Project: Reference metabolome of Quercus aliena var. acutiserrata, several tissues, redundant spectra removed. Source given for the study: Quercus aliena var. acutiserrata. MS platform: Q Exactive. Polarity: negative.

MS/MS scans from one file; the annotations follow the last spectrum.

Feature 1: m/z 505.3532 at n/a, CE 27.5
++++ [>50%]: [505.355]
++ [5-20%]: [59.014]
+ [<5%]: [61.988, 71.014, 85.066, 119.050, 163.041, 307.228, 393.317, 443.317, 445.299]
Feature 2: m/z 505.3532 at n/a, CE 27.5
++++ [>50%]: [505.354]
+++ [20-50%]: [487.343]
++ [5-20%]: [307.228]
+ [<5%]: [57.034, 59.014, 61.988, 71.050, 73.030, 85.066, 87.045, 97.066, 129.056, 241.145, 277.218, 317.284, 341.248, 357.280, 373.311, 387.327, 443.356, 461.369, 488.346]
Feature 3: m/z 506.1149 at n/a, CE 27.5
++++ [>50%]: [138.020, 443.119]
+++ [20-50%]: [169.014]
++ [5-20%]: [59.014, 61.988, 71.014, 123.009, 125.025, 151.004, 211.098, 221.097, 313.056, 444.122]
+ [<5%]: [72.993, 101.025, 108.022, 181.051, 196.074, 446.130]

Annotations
1 (505.3532): Ion formula C30H49O6-; adduct and structure open. (p = 0.98).
Peaks:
  m/z 505.355 C30H49O6- (precursor)
  m/z 443.317 C28H43O4- loss of C2H6O2
  m/z 393.317 C28H41O-
  m/z 307.228 C19H31O3-
  m/z 163.041 C9H7O3-
  m/z 85.066 C5H9O-
  m/z 71.014 C3H3O2-
  m/z 59.014 C2H3O2-
2 (505.3532): Ion formula C30H49O6-; adduct and structure open. (p = 0.99).
Peaks:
  m/z 505.354 C30H49O6- (precursor)
  m/z 487.343 C30H47O5- loss of H2O
  m/z 387.327 C26H43O2-
  m/z 373.311 C25H41O2-
  m/z 357.280 C24H37O2-
  m/z 341.248 C23H33O2-
  m/z 307.228 C19H31O3-
  m/z 277.218 C18H29O2-
  m/z 241.145 C13H21O4-
  m/z 129.056 C6H9O3-
  m/z 97.066 C6H9O-
  m/z 87.045 C4H7O2-
  m/z 85.066 C5H9O-
  m/z 73.030 C3H5O2-
  m/z 71.050 C4H7O-
  m/z 59.014 C2H3O2-
  m/z 57.034 C3H5O-
3 (506.1149): Formula only (level 4): ion C19H24NO15-; adduct uncertain.
Peaks:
  m/z 313.056 C13H13O9-
  m/z 221.097 C16H13O-
  m/z 211.098 C11H15O4-
  m/z 169.014 C7H5O5-
  m/z 138.020 C6H4NO3-
  m/z 125.025 C6H5O3-
  m/z 71.014 C3H3O2-
  m/z 59.014 C2H3O2-
